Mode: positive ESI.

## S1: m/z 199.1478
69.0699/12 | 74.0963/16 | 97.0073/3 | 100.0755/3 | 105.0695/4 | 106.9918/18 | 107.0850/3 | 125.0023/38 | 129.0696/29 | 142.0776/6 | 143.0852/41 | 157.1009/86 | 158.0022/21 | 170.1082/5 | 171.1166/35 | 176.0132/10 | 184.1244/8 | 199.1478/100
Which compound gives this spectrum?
Composition C15H19+; not identified further. Confidence 0.99. Retention time: 253 s.
Peak formulas, by exact mass: 69.0699: C5H9+; 105.0695: C8H9+ (loss of C7H10); 107.0850: C8H11+ (loss of C7H8); 129.0696: C10H9+ (loss of C5H10); 143.0852: C11H11+ (loss of C4H8); 157.1009: C12H13+ (loss of C3H6); 171.1166: C13H15+ (loss of C2H4); 199.1478: C15H19+ precursor

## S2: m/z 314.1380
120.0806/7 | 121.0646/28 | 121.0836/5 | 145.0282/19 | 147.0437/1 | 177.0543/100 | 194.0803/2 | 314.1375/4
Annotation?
Composition C18H20NO4+; not identified further. Class: Phenols. Confidence 1.00. Retention time: 290 s.
Peak formulas, by exact mass: 120.0806: C8H10N+; 121.0646: C8H9O+; 145.0282: C9H5O2+; 177.0543: C10H9O3+; 314.1375: C18H20NO4+ precursor

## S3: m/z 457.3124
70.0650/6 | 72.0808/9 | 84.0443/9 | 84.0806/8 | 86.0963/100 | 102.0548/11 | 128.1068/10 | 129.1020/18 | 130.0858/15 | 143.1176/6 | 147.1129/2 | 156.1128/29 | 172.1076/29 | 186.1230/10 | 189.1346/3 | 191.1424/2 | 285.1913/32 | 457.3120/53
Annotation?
Ion C21H41N6O5+, likely [M+H]+ of C21H40N6O5; structure open. Confidence 0.98. Retention time: 302 s.
Peak formulas, by exact mass: 70.0650: C4H8N+; 72.0808: C4H10N+; 84.0443: C4H6NO+; 84.0806: C5H10N+; 86.0963: C5H12N+; 102.0548: C4H8NO2+; 128.1068: C7H14NO+; 129.1020: C6H13N2O+; 130.0858: C6H12NO2+; 143.1176: C7H15N2O+; 156.1128: C7H14N3O+; 172.1076: C7H14N3O2+; 186.1230: C8H16N3O2+; 285.1913: C13H25N4O3+; 457.3120: C21H41N6O5+ precursor

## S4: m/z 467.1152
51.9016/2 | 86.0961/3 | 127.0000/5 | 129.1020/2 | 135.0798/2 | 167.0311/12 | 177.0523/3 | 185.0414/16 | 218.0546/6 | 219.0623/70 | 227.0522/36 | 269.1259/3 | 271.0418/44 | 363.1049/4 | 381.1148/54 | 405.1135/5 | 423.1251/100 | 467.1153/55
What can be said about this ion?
Ion C19H24NaO12+, likely [M+Na]+ of C19H24O12; structure open. Class: Organooxygen compounds. Confidence 0.96. Retention time: 272 s.
Peak formulas, by exact mass: 127.0000: C3H4NaO4+; 167.0311: C6H8NaO4+; 185.0414: C6H10NaO5+; 219.0623: C10H12NaO4+; 227.0522: C8H12NaO6+; 271.0418: C9H12NaO8+; 381.1148: C16H22NaO9+ (loss of C3H2O3); 423.1251: C18H24NaO10+ (loss of CO2); 467.1153: C19H24NaO12+ precursor

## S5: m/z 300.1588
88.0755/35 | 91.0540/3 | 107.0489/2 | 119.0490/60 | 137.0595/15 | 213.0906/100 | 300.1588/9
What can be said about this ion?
Ion C18H22NO3+, likely [M+H]+ of C18H21NO3; structure open. Confidence 0.99. Retention time: 287 s.
Peak formulas, by exact mass: 88.0755: C4H10NO+; 119.0490: C8H7O+; 137.0595: C8H9O2+; 213.0906: C14H13O2+ (loss of C4H9NO); 300.1588: C18H22NO3+ precursor

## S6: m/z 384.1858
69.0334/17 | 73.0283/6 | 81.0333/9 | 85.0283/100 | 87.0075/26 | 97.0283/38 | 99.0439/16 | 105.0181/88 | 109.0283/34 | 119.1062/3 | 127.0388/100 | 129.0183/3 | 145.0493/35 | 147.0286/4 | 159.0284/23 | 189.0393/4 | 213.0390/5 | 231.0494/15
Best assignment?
Ion C15H30NO10+, likely [M+NH4]+ of C15H26O10; structure open. Class: Organooxygen compounds. Confidence 1.00. Retention time: 304 s.
Peak formulas, by exact mass: 69.0334: C4H5O+; 73.0283: C3H5O2+; 81.0333: C5H5O+; 85.0283: C4H5O2+; 87.0075: C3H3O3+; 97.0283: C5H5O2+; 99.0439: C5H7O2+; 105.0181: C3H5O4+; 109.0283: C6H5O2+; 127.0388: C6H7O3+; 145.0493: C6H9O4+; 147.0286: C5H7O5+; 159.0284: C6H7O5+; 189.0393: C7H9O6+
Possible structures for C15H26O10 [M+NH4]+ (probability): CCCCOCCOC1OC(COC(=O)CC(=O)O)C(O)C(O)C1O (in silico) (0.19); something else (0.81)

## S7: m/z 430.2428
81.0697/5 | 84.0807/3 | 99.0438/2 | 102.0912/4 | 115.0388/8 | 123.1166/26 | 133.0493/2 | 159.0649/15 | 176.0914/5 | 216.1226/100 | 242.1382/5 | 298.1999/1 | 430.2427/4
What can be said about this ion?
Composition C21H36NO8+; not identified further. Class: Carboxylic acids and derivatives. Confidence 0.99. Retention time: 310 s.
Peak formulas, by exact mass: 81.0697: C6H9+; 102.0912: C5H12NO+; 115.0388: C5H7O3+; 123.1166: C9H15+; 159.0649: C7H11O4+; 176.0914: C7H14NO4+; 216.1226: C10H18NO4+; 242.1382: C12H20NO4+; 430.2427: C21H36NO8+ precursor

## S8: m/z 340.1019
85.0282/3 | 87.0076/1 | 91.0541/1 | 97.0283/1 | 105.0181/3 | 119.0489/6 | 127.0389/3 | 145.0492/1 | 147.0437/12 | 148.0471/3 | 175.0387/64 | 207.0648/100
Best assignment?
Composition C15H18NO8+; not identified further. Confidence 1.00. Retention time: 263 s.
Peak formulas, by exact mass: 119.0489: C8H7O+; 147.0437: C9H7O2+; 175.0387: C10H7O3+; 207.0648: C11H11O4+

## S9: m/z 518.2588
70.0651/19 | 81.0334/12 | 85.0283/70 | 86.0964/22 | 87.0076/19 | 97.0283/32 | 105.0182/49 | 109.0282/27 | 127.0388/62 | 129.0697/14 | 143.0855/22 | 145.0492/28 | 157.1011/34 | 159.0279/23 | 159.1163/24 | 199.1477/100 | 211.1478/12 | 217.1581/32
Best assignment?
Composition C24H40NO11+; not identified further. Class: Prenol lipids. Confidence 1.00. Retention time: 289 s.
Peak formulas, by exact mass: 81.0334: C5H5O+; 85.0283: C4H5O2+; 87.0076: C3H3O3+; 97.0283: C5H5O2+; 105.0182: C3H5O4+; 109.0282: C6H5O2+; 127.0388: C6H7O3+; 129.0697: C10H9+; 143.0855: C11H11+; 145.0492: C6H9O4+; 157.1011: C12H13+; 159.0279: C6H7O5+; 159.1163: C12H15+; 199.1477: C15H19+; 211.1478: C16H19+; 217.1581: C15H21O+

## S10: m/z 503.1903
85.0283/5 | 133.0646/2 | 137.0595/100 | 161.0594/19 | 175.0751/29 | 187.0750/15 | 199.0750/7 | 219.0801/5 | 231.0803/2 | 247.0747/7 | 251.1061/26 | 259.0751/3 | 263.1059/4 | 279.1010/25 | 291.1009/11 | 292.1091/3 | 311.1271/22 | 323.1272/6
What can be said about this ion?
Composition C26H31O10+; not identified further. Confidence 1.00. Retention time: 295 s.
Peak formulas, by exact mass: 85.0283: C4H5O2+; 137.0595: C8H9O2+; 161.0594: C10H9O2+; 175.0751: C11H11O2+; 187.0750: C12H11O2+; 199.0750: C13H11O2+; 219.0801: C16H11O+; 247.0747: C17H11O2+; 251.1061: C17H15O2+; 263.1059: C18H15O2+; 279.1010: C18H15O3+; 291.1009: C19H15O3+; 311.1271: C19H19O4+; 323.1272: C20H19O4+

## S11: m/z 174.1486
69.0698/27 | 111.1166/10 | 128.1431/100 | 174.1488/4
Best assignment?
Ion C9H20NO2+, likely [M+H]+ of C9H19NO2; structure open. Class: Carboxylic acids and derivatives. Confidence 0.99. Retention time: 291 s.
Peak formulas, by exact mass: 69.0698: C5H9+; 111.1166: C8H15+ (loss of CH5NO2); 128.1431: C8H18N+ (loss of CH2O2); 174.1488: C9H20NO2+ precursor
Possible structures for C9H19NO2 [M+H]+ (probability): 2-Amino-7-methyloctanoic acid, CC(C)CCCCC(N)C(=O)O (0.07); 2-Aminononanoic acid, CCCCCCCC(N)C(=O)O (0.06); something else (0.87)

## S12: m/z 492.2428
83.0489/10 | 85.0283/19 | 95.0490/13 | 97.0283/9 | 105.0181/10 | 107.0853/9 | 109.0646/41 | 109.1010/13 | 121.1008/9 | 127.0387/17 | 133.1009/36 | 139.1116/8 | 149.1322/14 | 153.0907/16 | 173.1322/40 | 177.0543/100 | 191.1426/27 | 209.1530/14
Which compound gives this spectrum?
Ion C22H38NO11+, likely [M+NH4]+ of C22H34O11; structure open. Confidence 0.97. Retention time: 292 s.
Peak formulas, by exact mass: 83.0489: C5H7O+; 85.0283: C4H5O2+; 95.0490: C6H7O+; 97.0283: C5H5O2+; 105.0181: C3H5O4+; 107.0853: C8H11+; 109.0646: C7H9O+; 109.1010: C8H13+; 121.1008: C9H13+; 127.0387: C6H7O3+; 133.1009: C10H13+; 139.1116: C9H15O+; 149.1322: C11H17+; 153.0907: C9H13O2+; 173.1322: C13H17+; 177.0543: C10H9O3+; 191.1426: C13H19O+; 209.1530: C13H21O2+

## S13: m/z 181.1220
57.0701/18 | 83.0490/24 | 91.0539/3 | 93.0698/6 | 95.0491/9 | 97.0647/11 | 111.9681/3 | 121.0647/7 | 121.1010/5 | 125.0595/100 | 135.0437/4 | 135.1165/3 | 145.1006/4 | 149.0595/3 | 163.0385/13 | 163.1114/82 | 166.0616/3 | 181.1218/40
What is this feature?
Composition C11H17O2+; not identified further. Confidence 1.00. Retention time: 283 s.
Peak formulas, by exact mass: 57.0701: C4H9+; 83.0490: C5H7O+ (loss of C6H10O); 93.0698: C7H9+ (loss of C4H8O2); 95.0491: C6H7O+ (loss of C5H10O); 97.0647: C6H9O+ (loss of C5H8O); 121.0647: C8H9O+ (loss of C3H8O); 121.1010: C9H13+ (loss of C2H4O2); 125.0595: C7H9O2+ (loss of C4H8); 145.1006: C11H13+ (loss of 2 H2O); 163.1114: C11H15O+ (loss of H2O); 181.1218: C11H17O2+ precursor

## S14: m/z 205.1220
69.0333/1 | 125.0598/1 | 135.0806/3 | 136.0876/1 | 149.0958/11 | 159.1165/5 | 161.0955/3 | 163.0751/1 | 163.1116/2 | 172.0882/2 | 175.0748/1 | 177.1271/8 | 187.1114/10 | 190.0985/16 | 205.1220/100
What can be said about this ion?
Composition C13H17O2+; not identified further. Confidence 1.00. Retention time: 306 s.
Peak formulas, by exact mass: 69.0333: C4H5O+; 125.0598: C7H9O2+ (loss of C6H8); 135.0806: C9H11O+ (loss of C4H6O); 149.0958: C10H13O+ (loss of C3H4O); 159.1165: C12H15+ (loss of CH2O2); 161.0955: C11H13O+ (loss of C2H4O); 163.0751: C10H11O2+ (loss of C3H6); 163.1116: C11H15O+ (loss of C2H2O); 172.0882: C12H12O+•; 175.0748: C11H11O2+ (loss of C2H6); 177.1271: C12H17O+ (loss of CO); 187.1114: C13H15O+ (loss of H2O); 190.0985: C12H14O2+•; 205.1220: C13H17O2+ precursor

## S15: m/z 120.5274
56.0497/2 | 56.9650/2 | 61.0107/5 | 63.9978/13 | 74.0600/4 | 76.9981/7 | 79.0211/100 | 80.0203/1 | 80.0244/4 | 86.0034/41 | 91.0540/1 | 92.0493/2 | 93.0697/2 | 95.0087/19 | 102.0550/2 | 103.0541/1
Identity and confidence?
No confident match or formula. Retention time: 288 s.

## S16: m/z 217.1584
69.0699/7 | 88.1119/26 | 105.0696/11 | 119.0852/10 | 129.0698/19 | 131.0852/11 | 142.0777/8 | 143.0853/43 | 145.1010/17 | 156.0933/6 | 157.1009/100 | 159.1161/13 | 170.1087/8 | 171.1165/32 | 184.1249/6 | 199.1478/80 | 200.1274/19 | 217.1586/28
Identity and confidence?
Composition C15H21O+; not identified further. Class: Prenol lipids. Confidence 1.00. Retention time: 253 s.
Peak formulas, by exact mass: 69.0699: C5H9+; 105.0696: C8H9+; 119.0852: C9H11+ (loss of C6H10O); 129.0698: C10H9+ (loss of C5H12O); 131.0852: C10H11+ (loss of C5H10O); 143.0853: C11H11+ (loss of C4H10O); 145.1010: C11H13+ (loss of C4H8O); 157.1009: C12H13+ (loss of C3H8O); 159.1161: C12H15+ (loss of C3H6O); 171.1165: C13H15+ (loss of C2H6O); 199.1478: C15H19+ (loss of H2O); 217.1586: C15H21O+ precursor

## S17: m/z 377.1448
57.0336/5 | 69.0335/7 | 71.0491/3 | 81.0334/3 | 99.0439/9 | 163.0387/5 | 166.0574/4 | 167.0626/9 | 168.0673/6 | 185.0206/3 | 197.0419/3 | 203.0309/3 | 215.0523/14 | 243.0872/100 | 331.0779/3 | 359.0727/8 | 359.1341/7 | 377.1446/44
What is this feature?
Level 3: C17H20N4O6 | [M+H]+ | Riboflavin or isomer | Cc1cc2nc3c(=O)[nH]c(=O)nc-3n(CC(O)C(O)C(O)CO)c2cc1C. Class: Pteridines and derivatives. Retention time: 249 s.
Peak formulas, by exact mass: 57.0336: C3H5O+; 69.0335: C4H5O+; 71.0491: C4H7O+; 81.0334: C5H5O+; 99.0439: C5H7O2+; 243.0872: C12H11N4O2+; 359.1341: C17H19N4O5+ (loss of H2O); 377.1446: C17H21N4O6+ precursor

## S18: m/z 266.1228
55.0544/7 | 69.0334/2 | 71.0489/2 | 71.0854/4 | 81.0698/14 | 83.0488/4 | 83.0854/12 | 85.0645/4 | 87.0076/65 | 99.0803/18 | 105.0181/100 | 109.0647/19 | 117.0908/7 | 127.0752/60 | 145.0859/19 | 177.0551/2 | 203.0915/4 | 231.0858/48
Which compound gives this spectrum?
Composition C10H20NO7+; not identified further. Confidence 1.00. Retention time: 280 s.
Peak formulas, by exact mass: 55.0544: C4H7+; 81.0698: C6H9+; 83.0854: C6H11+; 85.0645: C5H9O+; 87.0076: C3H3O3+; 99.0803: C6H11O+; 105.0181: C3H5O4+; 109.0647: C7H9O+; 117.0908: C6H13O2+; 127.0752: C7H11O2+; 145.0859: C7H13O3+; 231.0858: C10H15O6+ (loss of H2O + NH3)

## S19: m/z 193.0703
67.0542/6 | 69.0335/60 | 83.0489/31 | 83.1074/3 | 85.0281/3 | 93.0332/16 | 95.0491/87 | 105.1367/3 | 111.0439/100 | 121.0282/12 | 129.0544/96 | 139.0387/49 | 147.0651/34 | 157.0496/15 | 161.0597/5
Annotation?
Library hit: Quinic acid; C7H12O6; [M+H]+; O=C(O)C1(O)CC(O)C(O)C(O)C1. (Organic oxygen compounds / Organooxygen compounds). Retention time: 250 s.
Peak formulas, by exact mass: 67.0542: C5H7+; 69.0335: C4H5O+; 83.0489: C5H7O+; 85.0281: C4H5O2+; 93.0332: C6H5O+; 95.0491: C6H7O+ (loss of CH6O5); 111.0439: C6H7O2+ (loss of CH6O4); 121.0282: C7H5O2+ (loss of H8O4); 129.0544: C6H9O3+ (loss of CH2O2 + H2O); 139.0387: C7H7O3+ (loss of 3 H2O); 147.0651: C6H11O4+ (loss of CH2O2); 157.0496: C7H9O4+ (loss of 2 H2O)

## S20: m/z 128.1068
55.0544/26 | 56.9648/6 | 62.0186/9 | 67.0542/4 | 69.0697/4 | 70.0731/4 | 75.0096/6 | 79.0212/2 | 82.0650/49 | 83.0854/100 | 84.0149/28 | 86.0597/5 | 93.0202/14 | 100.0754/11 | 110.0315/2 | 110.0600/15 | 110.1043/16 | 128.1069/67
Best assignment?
Composition C7H14NO+; not identified further. Confidence 1.00. Retention time: 305 s.
Peak formulas, by exact mass: 55.0544: C4H7+ (loss of C3H7NO); 82.0650: C5H8N+ (loss of C2H6O); 83.0854: C6H11+ (loss of CH3NO); 86.0597: C4H8NO+ (loss of C3H6); 100.0754: C5H10NO+ (loss of C2H4); 128.1069: C7H14NO+ precursor
Possible structures for C7H13NO [M+H]+ (probability): N-Cyclohexylformamide, O=CNC1CCCCC1 (0.38); Cyclohexanecarboxamide, NC(=O)C1CCCCC1 (0.06); something else (0.56)

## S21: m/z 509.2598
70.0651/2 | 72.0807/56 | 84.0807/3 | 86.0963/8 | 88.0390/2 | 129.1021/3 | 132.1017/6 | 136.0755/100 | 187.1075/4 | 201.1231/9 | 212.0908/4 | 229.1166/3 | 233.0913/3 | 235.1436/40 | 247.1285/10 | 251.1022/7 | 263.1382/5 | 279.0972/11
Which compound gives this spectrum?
Ion C24H37N4O8+, likely [M+H]+ of C24H36N4O8; structure open. Class: Polypeptides. Confidence 0.96. Retention time: 271 s.
Peak formulas, by exact mass: 72.0807: C4H10N+; 86.0963: C5H12N+; 132.1017: C6H14NO2+; 136.0755: C8H10NO+; 201.1231: C9H17N2O3+; 235.1436: C13H19N2O2+; 247.1285: C10H19N2O5+; 251.1022: C12H15N2O4+; 263.1382: C14H19N2O3+; 279.0972: C13H15N2O5+
Possible structures for C24H36N4O8 [M+H]+ (probability): CC(C)C(NC(=O)C(N)Cc1ccc(O)cc1)C(=O)NC(C(=O)NC(CCC(=O)O)C(=O)O)C(C)C (in silico) (0.08); CC(C)C(N)C(=O)NC(Cc1ccc(O)cc1)C(=O)NC(C(=O)NC(CCC(=O)O)C(=O)O)C(C)C (in silico) (0.04); something else (0.88)

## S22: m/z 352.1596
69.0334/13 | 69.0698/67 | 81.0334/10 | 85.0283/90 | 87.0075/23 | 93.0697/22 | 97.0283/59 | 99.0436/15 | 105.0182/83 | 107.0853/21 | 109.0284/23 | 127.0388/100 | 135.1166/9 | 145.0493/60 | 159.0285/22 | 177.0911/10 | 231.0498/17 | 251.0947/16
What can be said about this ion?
Ion C14H26NO9+, likely [M+NH4]+ of C14H22O9; structure open. Confidence 0.97. Retention time: 277 s.
Peak formulas, by exact mass: 69.0334: C4H5O+; 69.0698: C5H9+; 81.0334: C5H5O+; 85.0283: C4H5O2+; 87.0075: C3H3O3+; 93.0697: C7H9+; 97.0283: C5H5O2+; 99.0436: C5H7O2+; 105.0182: C3H5O4+; 107.0853: C8H11+; 109.0284: C6H5O2+; 127.0388: C6H7O3+; 135.1166: C10H15+; 145.0493: C6H9O4+; 159.0285: C6H7O5+; 177.0911: C11H13O2+
Possible structures for C14H22O9 [M+NH4]+ (probability): CC(C)=CCOC1OC(COC(=O)CC(=O)O)C(O)C(O)C1O (in silico) (0.10); C=CC(C)(C)OC1OC(COC(=O)CC(=O)O)C(O)C(O)C1O (in silico) (0.04); something else (0.86)

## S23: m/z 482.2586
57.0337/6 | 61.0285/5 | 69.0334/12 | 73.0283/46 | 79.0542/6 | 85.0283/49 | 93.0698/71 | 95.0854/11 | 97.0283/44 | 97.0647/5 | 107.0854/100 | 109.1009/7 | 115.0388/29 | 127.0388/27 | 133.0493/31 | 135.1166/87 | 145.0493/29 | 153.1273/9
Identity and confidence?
Ion C21H40NO11+, likely [M+NH4]+ of C21H36O11; structure open. Class: Prenol lipids. Confidence 1.00. Retention time: 268 s.
Peak formulas, by exact mass: 57.0337: C3H5O+; 61.0285: C2H5O2+; 69.0334: C4H5O+; 73.0283: C3H5O2+; 79.0542: C6H7+; 85.0283: C4H5O2+; 93.0698: C7H9+; 95.0854: C7H11+; 97.0283: C5H5O2+; 97.0647: C6H9O+; 107.0854: C8H11+; 109.1009: C8H13+; 115.0388: C5H7O3+; 127.0388: C6H7O3+; 133.0493: C5H9O4+; 135.1166: C10H15+; 145.0493: C6H9O4+; 153.1273: C10H17O+

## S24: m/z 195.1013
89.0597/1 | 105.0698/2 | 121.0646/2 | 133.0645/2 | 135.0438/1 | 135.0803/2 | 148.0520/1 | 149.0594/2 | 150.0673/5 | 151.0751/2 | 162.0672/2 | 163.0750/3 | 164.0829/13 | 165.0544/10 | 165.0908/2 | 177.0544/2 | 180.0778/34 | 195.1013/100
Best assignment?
Composition C11H15O3+; not identified further. Confidence 1.00. Retention time: 276 s.
Peak formulas, by exact mass: 105.0698: C8H9+ (loss of C3H6O3); 121.0646: C8H9O+ (loss of C3H6O2); 133.0645: C9H9O+ (loss of C2H6O2); 135.0803: C9H11O+ (loss of C2H4O2); 149.0594: C9H9O2+ (loss of C2H6O); 150.0673: C9H10O2+•; 151.0751: C9H11O2+ (loss of C2H4O); 163.0750: C10H11O2+ (loss of CH4O); 164.0829: C10H12O2+•; 165.0544: C9H9O3+ (loss of C2H6); 165.0908: C10H13O2+ (loss of CH2O); 180.0778: C10H12O3+•; 195.1013: C11H15O3+ precursor

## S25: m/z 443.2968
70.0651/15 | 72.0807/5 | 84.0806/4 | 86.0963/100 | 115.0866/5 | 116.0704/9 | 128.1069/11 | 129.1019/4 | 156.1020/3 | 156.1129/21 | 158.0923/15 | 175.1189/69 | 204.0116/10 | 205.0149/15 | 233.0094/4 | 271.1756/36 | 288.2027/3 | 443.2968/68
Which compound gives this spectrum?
Ion C20H39N6O5+, likely [M+H]+ of C20H38N6O5; structure open. Confidence 0.97. Retention time: 265 s.
Peak formulas, by exact mass: 70.0651: C4H8N+; 72.0807: C4H10N+; 84.0806: C5H10N+; 86.0963: C5H12N+; 115.0866: C5H11N2O+; 116.0704: C5H10NO2+; 128.1069: C7H14NO+; 129.1019: C6H13N2O+; 156.1129: C7H14N3O+; 158.0923: C6H12N3O2+; 175.1189: C6H15N4O2+; 271.1756: C12H23N4O3+; 443.2968: C20H39N6O5+ precursor
Possible structures for C20H38N6O5 [M+H]+ (probability): Leupeptin acid, CC(=O)NC(CC(C)C)C(=O)NC(CC(C)C)C(=O)NC(CCCN=C(N)N)C(=O)O (0.30); something else (0.70)

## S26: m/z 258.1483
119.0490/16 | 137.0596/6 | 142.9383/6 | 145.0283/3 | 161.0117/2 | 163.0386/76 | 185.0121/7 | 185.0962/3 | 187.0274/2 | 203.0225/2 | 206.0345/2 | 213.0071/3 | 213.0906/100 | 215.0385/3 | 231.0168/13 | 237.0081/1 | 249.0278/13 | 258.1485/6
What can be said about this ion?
Composition C16H20NO2+; not identified further. Confidence 0.91. Retention time: 285 s.
Peak formulas, by exact mass: 119.0490: C8H7O+; 137.0596: C8H9O2+; 213.0906: C14H13O2+ (loss of C2H7N); 258.1485: C16H20NO2+ precursor

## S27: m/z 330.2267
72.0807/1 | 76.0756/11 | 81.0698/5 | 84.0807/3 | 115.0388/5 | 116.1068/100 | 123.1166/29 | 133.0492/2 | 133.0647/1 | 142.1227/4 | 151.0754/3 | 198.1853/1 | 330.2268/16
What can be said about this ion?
Ion C17H32NO5+, likely [M+H]+ of C17H31NO5; structure open. Class: Fatty Acyls. Confidence 0.97. Retention time: 262 s.
Peak formulas, by exact mass: 76.0756: C3H10NO+; 81.0698: C6H9+; 115.0388: C5H7O3+; 116.1068: C6H14NO+; 123.1166: C9H15+; 330.2268: C17H32NO5+ precursor
Possible structures for C17H31NO5 [M+H]+ (probability): COCCN1C(C)(C)CC(OC(=O)CCCC(=O)O)CC1(C)C (in silico) (0.09); COCCN1C(C)(C)CC(OC(=O)CCC(=O)OC)CC1(C)C (in silico) (0.06); something else (0.85)

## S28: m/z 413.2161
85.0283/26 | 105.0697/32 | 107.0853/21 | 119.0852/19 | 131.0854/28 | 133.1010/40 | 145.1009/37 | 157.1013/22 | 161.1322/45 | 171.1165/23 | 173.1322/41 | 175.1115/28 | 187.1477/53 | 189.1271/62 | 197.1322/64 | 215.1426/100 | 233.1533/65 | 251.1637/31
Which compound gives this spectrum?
Composition C21H33O8+; not identified further. Class: Prenol lipids. Confidence 0.99. Retention time: 281 s.
Peak formulas, by exact mass: 85.0283: C4H5O2+; 105.0697: C8H9+; 107.0853: C8H11+; 119.0852: C9H11+; 131.0854: C10H11+; 133.1010: C10H13+; 145.1009: C11H13+; 157.1013: C12H13+; 161.1322: C12H17+; 171.1165: C13H15+; 173.1322: C13H17+; 175.1115: C12H15O+; 187.1477: C14H19+; 189.1271: C13H17O+; 197.1322: C15H17+; 215.1426: C15H19O+; 233.1533: C15H21O2+; 251.1637: C15H23O3+

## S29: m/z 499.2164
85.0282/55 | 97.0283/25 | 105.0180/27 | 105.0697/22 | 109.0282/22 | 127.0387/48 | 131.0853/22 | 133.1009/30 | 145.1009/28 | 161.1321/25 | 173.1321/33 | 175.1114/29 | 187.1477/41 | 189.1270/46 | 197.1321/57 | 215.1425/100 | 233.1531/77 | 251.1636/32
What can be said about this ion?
Composition C24H35O11+; not identified further. Confidence 0.97. Retention time: 315 s.
Peak formulas, by exact mass: 85.0282: C4H5O2+; 97.0283: C5H5O2+; 105.0180: C3H5O4+; 105.0697: C8H9+; 109.0282: C6H5O2+; 127.0387: C6H7O3+; 131.0853: C10H11+; 133.1009: C10H13+; 145.1009: C11H13+; 161.1321: C12H17+; 173.1321: C13H17+; 175.1114: C12H15O+; 187.1477: C14H19+; 189.1270: C13H17O+; 197.1321: C15H17+; 215.1425: C15H19O+; 233.1531: C15H21O2+; 251.1636: C15H23O3+

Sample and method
Source: Nicotiana benthamiana
MS platform: Q Exactive
Preparation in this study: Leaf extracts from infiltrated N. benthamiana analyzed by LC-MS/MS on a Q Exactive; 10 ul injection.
This injection: genotype: expressing PmSPS1, PmSPS2 and PmOMT4; material: leaf; treatment: cinnamic acid-d6 injection
Title: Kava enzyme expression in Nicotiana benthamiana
